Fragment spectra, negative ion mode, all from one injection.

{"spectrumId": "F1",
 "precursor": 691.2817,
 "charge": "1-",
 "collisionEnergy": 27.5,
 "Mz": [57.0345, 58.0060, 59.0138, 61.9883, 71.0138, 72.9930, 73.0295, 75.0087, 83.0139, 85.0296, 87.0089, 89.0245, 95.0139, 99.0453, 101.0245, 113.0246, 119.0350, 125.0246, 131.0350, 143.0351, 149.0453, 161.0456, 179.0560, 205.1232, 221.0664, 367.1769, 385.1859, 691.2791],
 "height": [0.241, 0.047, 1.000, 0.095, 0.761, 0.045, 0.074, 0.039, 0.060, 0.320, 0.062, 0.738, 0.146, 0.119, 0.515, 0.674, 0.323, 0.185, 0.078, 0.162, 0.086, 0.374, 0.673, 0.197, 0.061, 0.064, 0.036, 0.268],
 "ion": ["C3H5O-", "", "C2H3O2-", "", "C3H3O2-", "C2HO3-", "C3H5O2-", "", "C4H3O2-", "C4H5O2-", "C3H3O3-", "C3H5O3-", "C5H3O2-", "C5H7O2-", "C4H5O3-", "C5H5O3-", "C4H7O4-", "C6H5O3-", "C5H7O4-", "C6H7O4-", "C5H9O5-", "C6H9O5-", "C6H11O6-", "C13H17O2-", "C8H13O7-", "C19H27O7-", "", "C31H47O17- precursor"]}
Call: Ion formula C31H47O17-; adduct and structure open.

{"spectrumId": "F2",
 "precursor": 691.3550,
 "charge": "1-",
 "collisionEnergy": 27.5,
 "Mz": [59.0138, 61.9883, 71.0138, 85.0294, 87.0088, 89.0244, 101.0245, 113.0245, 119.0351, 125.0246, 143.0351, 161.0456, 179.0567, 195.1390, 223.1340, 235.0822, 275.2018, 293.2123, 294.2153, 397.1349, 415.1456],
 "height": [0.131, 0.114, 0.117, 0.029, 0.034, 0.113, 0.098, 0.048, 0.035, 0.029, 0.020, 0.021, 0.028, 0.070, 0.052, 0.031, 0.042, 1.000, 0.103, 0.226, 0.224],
 "ion": ["C2H3O2-", "", "C3H3O2-", "", "", "C3H5O3-", "C4H5O3-", "C5H5O3-", "", "", "", "", "", "C12H19O2-", "C13H19O3-", "", "C18H27O2-", "C18H29O3-", "", "C15H25O12-", "C15H27O13-"]}
Call: Ion formula probably C33H55O15-.

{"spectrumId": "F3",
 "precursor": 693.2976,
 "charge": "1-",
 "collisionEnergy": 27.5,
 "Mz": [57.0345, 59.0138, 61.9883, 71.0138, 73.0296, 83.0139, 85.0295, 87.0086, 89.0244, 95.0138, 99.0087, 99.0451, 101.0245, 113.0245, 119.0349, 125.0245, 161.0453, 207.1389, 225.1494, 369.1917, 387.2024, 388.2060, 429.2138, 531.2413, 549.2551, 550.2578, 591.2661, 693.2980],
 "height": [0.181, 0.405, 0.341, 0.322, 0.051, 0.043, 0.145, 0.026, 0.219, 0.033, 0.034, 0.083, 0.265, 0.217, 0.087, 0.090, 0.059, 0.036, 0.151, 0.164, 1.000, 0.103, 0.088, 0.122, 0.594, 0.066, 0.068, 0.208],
 "ion": ["C3H5O-", "C2H3O2-", "", "C3H3O2-", "C3H5O2-", "C4H3O2-", "C4H5O2-", "", "C3H5O3-", "", "", "C5H7O2-", "C4H5O3-", "C5H5O3-", "C4H7O4-", "C6H5O3-", "C6H9O5-", "", "C13H21O3-", "C19H29O7-", "C19H31O8-", "", "C21H33O9-", "", "C25H41O13-", "", "C27H43O14-", "C31H49O17- precursor"]}
Call: Ion formula C31H49O17-; adduct and structure open.

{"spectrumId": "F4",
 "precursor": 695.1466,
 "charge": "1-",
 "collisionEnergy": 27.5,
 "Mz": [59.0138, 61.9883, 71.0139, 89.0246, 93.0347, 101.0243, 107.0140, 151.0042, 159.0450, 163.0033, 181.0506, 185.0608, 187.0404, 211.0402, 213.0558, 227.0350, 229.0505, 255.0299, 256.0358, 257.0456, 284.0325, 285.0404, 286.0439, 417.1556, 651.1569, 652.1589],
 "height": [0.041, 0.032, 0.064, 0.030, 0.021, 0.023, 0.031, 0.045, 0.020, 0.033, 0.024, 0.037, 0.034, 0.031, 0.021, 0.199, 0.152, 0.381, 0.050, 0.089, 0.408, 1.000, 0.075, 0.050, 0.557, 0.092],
 "ion": ["", "", "", "", "", "", "", "", "", "", "", "", "", "", "", "C13H7O4-", "C13H9O4-", "", "", "C14H9O5-", "C15H8O6-•", "C15H9O6-", "", "", "C29H31O17-", ""]}
Call: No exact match. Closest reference: Luteolin 7-O-(6''-malonylglucoside), O=C(O)CC(=O)OCC1OC(Oc2cc(O)c3c(=O)cc(-c4ccc(O)c(O)c4)oc3c2)C(O)C(O)C1O ([M-H]- 533.0937), shifted by +162.0528 (+C6H10O5). Formula C30H32O19, [M-H]-. The link is tentative.

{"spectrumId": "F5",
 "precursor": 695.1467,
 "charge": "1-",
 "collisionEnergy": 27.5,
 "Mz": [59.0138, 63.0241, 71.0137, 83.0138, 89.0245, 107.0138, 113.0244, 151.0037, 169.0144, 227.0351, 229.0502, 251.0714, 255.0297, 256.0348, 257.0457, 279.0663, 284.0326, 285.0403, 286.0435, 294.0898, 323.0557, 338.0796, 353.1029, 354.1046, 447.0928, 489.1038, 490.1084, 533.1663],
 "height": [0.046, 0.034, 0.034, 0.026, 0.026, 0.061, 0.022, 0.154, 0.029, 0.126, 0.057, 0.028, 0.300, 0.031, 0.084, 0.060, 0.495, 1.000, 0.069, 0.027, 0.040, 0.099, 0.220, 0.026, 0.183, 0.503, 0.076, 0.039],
 "ion": ["C2H3O2-", "", "", "", "", "", "", "", "", "C13H7O4-", "C13H9O4-", "", "", "", "C14H9O5-", "C17H11O4-", "C15H8O6-•", "C15H9O6-", "", "", "C18H11O6-", "", "C20H17O6-", "", "C21H19O11-", "C23H21O12-", "", ""]}
Call: [M-H]- of C30H32O19: Kaempferol 3-(6''-malonylglucoside)-7-glucoside, O=C(O)CC(=O)OCC1OC(Oc2c(-c3ccc(O)cc3)oc3cc(OC4OC(CO)C(O)C(O)C4O)cc(O)c3c2=O)C(O)C(O)C1O, or an isomer much like it. Likely class: Flavonoids.

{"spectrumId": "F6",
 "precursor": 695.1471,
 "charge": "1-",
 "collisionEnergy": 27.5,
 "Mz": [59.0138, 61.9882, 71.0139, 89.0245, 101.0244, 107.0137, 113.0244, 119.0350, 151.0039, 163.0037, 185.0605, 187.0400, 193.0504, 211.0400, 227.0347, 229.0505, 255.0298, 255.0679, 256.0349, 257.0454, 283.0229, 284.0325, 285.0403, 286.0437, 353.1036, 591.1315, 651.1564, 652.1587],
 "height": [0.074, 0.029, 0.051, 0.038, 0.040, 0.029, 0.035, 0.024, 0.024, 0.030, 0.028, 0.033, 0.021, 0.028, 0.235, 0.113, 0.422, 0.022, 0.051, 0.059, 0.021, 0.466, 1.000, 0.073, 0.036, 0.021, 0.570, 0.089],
 "ion": ["", "", "", "", "", "", "", "", "", "", "", "", "", "", "C13H7O4-", "C13H9O4-", "", "", "", "C14H9O5-", "", "C15H8O6-•", "C15H9O6-", "", "", "", "C29H31O17-", ""]}
Call: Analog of Luteolin 7-O-(6''-malonylglucoside) (O=C(O)CC(=O)OCC1OC(Oc2cc(O)c3c(=O)cc(-c4ccc(O)c(O)c4)oc3c2)C(O)C(O)C1O); mass difference +162.0528, +C6H10O5. Likely C30H32O19, observed as [M-H]-. Treat the relationship as a lead only.

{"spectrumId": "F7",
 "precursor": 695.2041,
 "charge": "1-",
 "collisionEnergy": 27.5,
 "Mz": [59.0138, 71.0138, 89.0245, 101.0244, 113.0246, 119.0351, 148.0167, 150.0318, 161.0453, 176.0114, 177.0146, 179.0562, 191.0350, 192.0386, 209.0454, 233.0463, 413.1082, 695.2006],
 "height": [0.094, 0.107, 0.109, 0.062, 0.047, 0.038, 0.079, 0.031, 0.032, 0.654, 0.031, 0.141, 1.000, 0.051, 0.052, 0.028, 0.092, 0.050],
 "ion": ["C2H3O2-", "C3H3O2-", "C3H5O3-", "C4H5O3-", "C5H5O3-", "", "", "", "", "", "", "C6H11O6-", "C10H7O4-", "", "C10H9O5-", "", "", "C28H39O20- precursor"]}
Call: C28H39O20-; most likely C28H40O20 as [M-H]-. No structure assigned.

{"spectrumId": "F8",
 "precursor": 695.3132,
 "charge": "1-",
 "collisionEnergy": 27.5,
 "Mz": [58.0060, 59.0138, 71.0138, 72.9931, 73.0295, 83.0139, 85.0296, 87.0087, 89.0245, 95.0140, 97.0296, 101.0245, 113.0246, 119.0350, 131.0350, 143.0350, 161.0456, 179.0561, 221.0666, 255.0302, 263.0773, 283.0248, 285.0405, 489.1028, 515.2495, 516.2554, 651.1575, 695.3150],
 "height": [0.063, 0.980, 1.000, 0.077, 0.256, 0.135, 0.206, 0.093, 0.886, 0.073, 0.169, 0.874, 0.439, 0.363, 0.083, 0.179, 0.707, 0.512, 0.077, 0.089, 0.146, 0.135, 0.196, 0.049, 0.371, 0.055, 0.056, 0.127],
 "ion": ["", "C2H3O2-", "C3H3O2-", "C2HO3-", "C3H5O2-", "C4H3O2-", "C4H5O2-", "C3H3O3-", "C3H5O3-", "C5H3O2-", "C5H5O2-", "C4H5O3-", "C5H5O3-", "C4H7O4-", "C5H7O4-", "C6H7O4-", "C6H9O5-", "C6H11O6-", "C8H13O7-", "", "C10H15O8-", "", "C15H9O6-", "", "C25H39O11-", "", "", "C31H51O17- precursor"]}
Call: Ion formula C31H51O17-; adduct and structure open.

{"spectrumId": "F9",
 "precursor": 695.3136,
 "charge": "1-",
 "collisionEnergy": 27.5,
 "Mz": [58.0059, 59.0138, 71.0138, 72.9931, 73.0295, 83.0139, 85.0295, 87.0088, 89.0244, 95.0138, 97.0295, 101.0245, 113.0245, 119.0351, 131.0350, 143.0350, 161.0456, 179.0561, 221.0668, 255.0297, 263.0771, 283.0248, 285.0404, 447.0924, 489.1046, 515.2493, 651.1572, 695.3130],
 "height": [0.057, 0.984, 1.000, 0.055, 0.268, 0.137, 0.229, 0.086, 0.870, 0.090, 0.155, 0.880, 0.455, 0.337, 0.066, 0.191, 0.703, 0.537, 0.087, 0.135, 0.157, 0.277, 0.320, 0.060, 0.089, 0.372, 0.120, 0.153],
 "ion": ["", "C2H3O2-", "C3H3O2-", "C2HO3-", "C3H5O2-", "C4H3O2-", "C4H5O2-", "C3H3O3-", "C3H5O3-", "C5H3O2-", "C5H5O2-", "C4H5O3-", "C5H5O3-", "C4H7O4-", "C5H7O4-", "C6H7O4-", "C6H9O5-", "C6H11O6-", "C8H13O7-", "", "C10H15O8-", "", "C15H9O6-", "", "", "C25H39O11-", "", "C31H51O17- precursor"]}
Call: Ion formula C31H51O17-; adduct and structure open.

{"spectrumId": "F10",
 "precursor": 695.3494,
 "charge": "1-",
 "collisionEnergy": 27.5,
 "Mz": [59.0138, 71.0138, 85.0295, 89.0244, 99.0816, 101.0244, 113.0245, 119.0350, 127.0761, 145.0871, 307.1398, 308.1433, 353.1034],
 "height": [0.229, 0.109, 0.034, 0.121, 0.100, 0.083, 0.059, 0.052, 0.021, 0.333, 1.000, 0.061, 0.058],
 "ion": ["C2H3O2-", "C3H3O2-", "", "C3H5O3-", "C6H11O-", "C4H5O3-", "C5H5O3-", "C4H7O4-", "", "C7H13O3-", "C13H23O8-", "", "C20H17O6-"]}
Call: Level 4: C32H55O16-.

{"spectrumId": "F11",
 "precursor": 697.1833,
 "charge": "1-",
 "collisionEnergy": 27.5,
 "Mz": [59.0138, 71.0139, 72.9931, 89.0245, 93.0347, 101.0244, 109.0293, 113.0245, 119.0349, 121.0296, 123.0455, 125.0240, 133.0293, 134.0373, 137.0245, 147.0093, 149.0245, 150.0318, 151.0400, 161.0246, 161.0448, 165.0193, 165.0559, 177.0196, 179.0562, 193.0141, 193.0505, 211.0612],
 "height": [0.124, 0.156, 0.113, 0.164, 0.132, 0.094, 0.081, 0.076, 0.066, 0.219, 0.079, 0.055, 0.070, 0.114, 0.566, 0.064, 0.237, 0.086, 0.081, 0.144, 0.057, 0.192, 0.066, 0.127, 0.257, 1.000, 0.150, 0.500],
 "ion": ["C2H3O2-", "C3H3O2-", "C2HO3-", "C3H5O3-", "C6H5O-", "C4H5O3-", "C6H5O2-", "C5H5O3-", "C4H7O4-", "C7H5O2-", "C7H7O2-", "C6H5O3-", "C8H5O2-", "C8H6O2-•", "C7H5O3-", "", "C8H5O3-", "", "C8H7O3-", "C9H5O3-", "", "C8H5O4-", "C9H9O3-", "C9H5O4-", "C6H11O6-", "C9H5O5-", "C10H9O4-", "C10H11O5-"]}
Call: Ion formula probably C27H37O21-.

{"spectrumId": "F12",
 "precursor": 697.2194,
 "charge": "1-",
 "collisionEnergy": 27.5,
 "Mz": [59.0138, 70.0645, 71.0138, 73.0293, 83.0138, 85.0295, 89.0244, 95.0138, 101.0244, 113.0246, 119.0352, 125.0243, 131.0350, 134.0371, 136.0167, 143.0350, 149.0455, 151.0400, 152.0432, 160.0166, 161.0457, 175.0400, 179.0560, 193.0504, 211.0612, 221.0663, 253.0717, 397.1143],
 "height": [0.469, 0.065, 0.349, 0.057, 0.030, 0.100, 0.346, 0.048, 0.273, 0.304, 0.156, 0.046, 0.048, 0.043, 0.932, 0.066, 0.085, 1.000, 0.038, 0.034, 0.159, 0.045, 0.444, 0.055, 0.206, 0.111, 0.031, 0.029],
 "ion": ["C2H3O2-", "", "C3H3O2-", "C3H5O2-", "", "C4H5O2-", "C3H5O3-", "C5H3O2-", "C4H5O3-", "C5H5O3-", "C4H7O4-", "C6H5O3-", "C5H7O4-", "", "C7H4O3-•", "C6H7O4-", "C5H9O5-", "C8H7O3-", "", "", "C6H9O5-", "C10H7O3-", "C6H11O6-", "C10H9O4-", "C10H11O5-", "C8H13O7-", "", ""]}
Call: Ion formula probably C28H41O20-.

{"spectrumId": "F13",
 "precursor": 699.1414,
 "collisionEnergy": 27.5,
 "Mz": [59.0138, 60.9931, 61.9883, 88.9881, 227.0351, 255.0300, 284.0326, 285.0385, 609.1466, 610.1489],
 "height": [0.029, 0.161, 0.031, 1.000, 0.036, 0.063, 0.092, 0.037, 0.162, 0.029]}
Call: Unknown.

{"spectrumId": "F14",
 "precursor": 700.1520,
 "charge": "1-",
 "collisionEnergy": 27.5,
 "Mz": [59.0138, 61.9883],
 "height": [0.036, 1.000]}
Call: The ion is best explained as C32H30NO17-.

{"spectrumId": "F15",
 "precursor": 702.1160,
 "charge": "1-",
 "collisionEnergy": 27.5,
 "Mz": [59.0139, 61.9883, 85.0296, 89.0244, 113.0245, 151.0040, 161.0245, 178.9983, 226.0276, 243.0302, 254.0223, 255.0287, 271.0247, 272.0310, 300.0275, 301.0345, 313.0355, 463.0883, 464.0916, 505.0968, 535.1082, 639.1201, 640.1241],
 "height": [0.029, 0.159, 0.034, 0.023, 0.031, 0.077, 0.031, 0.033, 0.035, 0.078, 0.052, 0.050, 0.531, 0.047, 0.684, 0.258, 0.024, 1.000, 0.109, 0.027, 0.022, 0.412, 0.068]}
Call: Precursor ion composition C24H28F3N3O16P-; no structure assigned.

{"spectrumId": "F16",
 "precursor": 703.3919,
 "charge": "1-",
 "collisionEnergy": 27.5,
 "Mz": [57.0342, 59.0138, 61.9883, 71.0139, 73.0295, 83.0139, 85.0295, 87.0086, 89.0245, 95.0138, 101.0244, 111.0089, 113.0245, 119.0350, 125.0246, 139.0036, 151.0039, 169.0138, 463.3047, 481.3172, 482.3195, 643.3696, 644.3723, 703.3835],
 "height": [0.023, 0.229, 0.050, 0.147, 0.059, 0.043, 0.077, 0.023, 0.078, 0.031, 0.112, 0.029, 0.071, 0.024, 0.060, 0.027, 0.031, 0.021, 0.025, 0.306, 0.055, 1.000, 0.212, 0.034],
 "ion": ["", "C2H3O2-", "", "C3H3O2-", "C3H5O2-", "C4H3O2-", "C4H5O2-", "", "C3H5O3-", "", "C4H5O3-", "", "C5H5O3-", "", "C6H5O3-", "", "", "", "", "C27H45O7-", "", "C33H55O12-", "", ""]}
Call: Ion formula C35H59O14-; adduct and structure open. Likely class: Steroids and steroid derivatives.

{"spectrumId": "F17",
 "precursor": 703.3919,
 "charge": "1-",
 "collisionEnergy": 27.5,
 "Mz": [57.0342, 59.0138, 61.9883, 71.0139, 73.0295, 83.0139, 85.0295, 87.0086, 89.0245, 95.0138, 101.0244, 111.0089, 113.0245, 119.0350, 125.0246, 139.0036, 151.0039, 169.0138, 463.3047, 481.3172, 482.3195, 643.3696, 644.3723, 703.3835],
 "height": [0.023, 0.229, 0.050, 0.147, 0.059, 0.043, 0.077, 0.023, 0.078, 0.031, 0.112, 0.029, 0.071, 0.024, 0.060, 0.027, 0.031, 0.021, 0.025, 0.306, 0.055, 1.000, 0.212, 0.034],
 "ion": ["", "C2H3O2-", "", "C3H3O2-", "C3H5O2-", "C4H3O2-", "C4H5O2-", "", "C3H5O3-", "", "C4H5O3-", "", "C5H5O3-", "", "C6H5O3-", "", "", "", "", "C27H45O7-", "", "C33H55O12-", "", ""]}
Call: Ion formula C35H59O14-; adduct and structure open. Likely class: Steroids and steroid derivatives.

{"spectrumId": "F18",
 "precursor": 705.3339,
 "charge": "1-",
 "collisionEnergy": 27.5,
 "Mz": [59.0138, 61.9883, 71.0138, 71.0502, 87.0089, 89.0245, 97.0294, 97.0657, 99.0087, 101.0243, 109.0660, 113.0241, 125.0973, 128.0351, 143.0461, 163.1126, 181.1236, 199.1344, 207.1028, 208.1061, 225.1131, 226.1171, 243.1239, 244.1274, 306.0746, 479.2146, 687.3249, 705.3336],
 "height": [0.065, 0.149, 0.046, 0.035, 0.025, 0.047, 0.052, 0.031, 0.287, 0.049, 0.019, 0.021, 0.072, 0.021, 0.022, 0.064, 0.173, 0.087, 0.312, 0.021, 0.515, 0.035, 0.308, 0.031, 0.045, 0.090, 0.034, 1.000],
 "ion": ["C2H3O2-", "", "C3H3O2-", "C4H7O-", "C3H3O3-", "C3H5O3-", "C5H5O2-", "C6H9O-", "C4H3O3-", "C4H5O3-", "", "C5H5O3-", "C8H13O-", "", "", "C11H15O-", "C11H17O2-", "C11H19O3-", "C12H15O3-", "", "C12H17O4-", "", "C12H19O5-", "", "", "C21H35O12-", "C33H51O15-", "C33H53O16- precursor"]}
Call: Formula only (level 4): ion C33H53O16-; adduct uncertain.

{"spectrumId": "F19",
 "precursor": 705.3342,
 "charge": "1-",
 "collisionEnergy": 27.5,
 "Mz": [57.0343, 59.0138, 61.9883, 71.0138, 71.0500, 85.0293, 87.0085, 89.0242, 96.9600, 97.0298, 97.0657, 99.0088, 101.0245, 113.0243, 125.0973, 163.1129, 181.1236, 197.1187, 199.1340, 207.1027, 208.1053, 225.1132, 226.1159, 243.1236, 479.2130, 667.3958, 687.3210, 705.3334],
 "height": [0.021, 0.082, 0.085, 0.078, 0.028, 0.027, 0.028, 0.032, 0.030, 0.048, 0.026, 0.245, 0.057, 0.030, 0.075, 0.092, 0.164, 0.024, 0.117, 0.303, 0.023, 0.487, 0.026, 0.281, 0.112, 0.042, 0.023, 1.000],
 "ion": ["C3H5O-", "C2H3O2-", "", "C3H3O2-", "C4H7O-", "C4H5O2-", "C3H3O3-", "C3H5O3-", "", "C5H5O2-", "C6H9O-", "C4H3O3-", "C4H5O3-", "C5H5O3-", "C8H13O-", "C11H15O-", "C11H17O2-", "C11H17O3-", "C11H19O3-", "C12H15O3-", "", "C12H17O4-", "", "C12H19O5-", "C21H35O12-", "", "", "C33H53O16- precursor"]}
Call: Ion formula C33H53O16-; adduct and structure open.

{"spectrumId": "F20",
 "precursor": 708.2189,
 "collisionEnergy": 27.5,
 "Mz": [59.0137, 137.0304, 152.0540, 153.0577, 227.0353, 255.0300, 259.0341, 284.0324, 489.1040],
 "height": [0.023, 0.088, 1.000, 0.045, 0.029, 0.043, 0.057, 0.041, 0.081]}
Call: Not annotated.

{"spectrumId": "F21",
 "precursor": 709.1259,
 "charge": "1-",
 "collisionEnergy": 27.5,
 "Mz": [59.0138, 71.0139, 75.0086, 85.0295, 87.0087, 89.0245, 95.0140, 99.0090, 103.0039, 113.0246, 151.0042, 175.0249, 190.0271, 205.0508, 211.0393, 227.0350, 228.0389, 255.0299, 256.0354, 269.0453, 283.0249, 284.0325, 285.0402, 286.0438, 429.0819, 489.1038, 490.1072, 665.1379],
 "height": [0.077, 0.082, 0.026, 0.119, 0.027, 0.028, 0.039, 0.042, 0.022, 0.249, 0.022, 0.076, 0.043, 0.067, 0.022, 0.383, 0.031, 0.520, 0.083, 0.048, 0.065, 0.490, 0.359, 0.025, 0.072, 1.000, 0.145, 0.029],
 "ion": ["C2H3O2-", "C3H3O2-", "", "C4H5O2-", "", "", "", "C4H3O3-", "", "C5H5O3-", "", "C6H7O6-", "", "C11H9O4-", "", "C13H7O4-", "", "", "", "C15H9O5-", "", "C15H8O6-•", "C15H9O6-", "", "", "C23H21O12-", "", ""]}
Call: C30H29O20-; most likely C30H30O20 as [M-H]-. No structure assigned. Likely class: Flavonoids.
Candidates for C30H30O20 [M-H]-, with the chance of each: O=C(O)CC(=O)OCC1OC(Oc2c(-c3ccc(O)cc3)oc3cc(OC4OC(C(=O)O)C(O)C(O)C4O)cc(O)c3c2=O)C(O)C(O)C1O (in silico) 0.09; O=C(O)CC(=O)OC1C(Oc2c(-c3ccc(O)cc3)oc3cc(OC4OC(C(=O)O)C(O)C(O)C4O)cc(O)c3c2=O)OC(CO)C(O)C1O (in silico) 0.06; something else 0.85

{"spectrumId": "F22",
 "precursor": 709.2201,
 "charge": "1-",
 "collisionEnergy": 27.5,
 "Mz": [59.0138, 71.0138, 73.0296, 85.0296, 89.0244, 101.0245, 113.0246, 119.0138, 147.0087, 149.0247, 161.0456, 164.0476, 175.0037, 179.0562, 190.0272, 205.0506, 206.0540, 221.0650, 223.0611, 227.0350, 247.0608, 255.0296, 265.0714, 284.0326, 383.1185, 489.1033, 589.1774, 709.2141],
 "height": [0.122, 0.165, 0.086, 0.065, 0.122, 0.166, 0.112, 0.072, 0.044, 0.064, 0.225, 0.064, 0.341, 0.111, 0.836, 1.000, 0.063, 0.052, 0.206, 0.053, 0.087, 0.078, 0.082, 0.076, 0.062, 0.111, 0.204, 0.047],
 "ion": ["C2H3O2-", "C3H3O2-", "C3H5O2-", "C4H5O2-", "C3H5O3-", "C4H5O3-", "C5H5O3-", "", "", "C8H5O3-", "C6H9O5-", "", "", "C6H11O6-", "C10H6O4-•", "C11H9O4-", "", "", "C11H11O5-", "C13H7O4-", "C13H11O5-", "", "C13H13O6-", "", "", "", "C25H33O16-", "C29H41O20- precursor"]}
Call: C29H41O20-; most likely C29H42O20 as [M-H]-. No structure assigned.
Candidates for C29H42O20 [M-H]-, with the chance of each: COc1cc(C=CC(=O)OCC2OC(OC3(CO)OC(CO)C(O)C3O)C(O)C(O)C2OC2OC(CO)C(O)C(O)C2O)cc(OC)c1O 0.05; COc1cc(C=CC(=O)OCC2OC(OC3(CO)OC(CO)C(O)C3O)C(O)C(OC3OC(CO)C(O)C(O)C3O)C2O)cc(OC)c1O 0.04; COc1cc(C=CC(=O)OCC2OC(OCC3OC(OC4(CO)OC(CO)C(O)C4O)C(O)C(O)C3O)C(O)C(O)C2O)cc(OC)c1O (in silico) 0.03; something else 0.88

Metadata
Study organism: Allium macrostemon
Instrument: Q Exactive
Dataset: Reference metabolome of Allium macrostemon, several tissues, redundant spectra removed
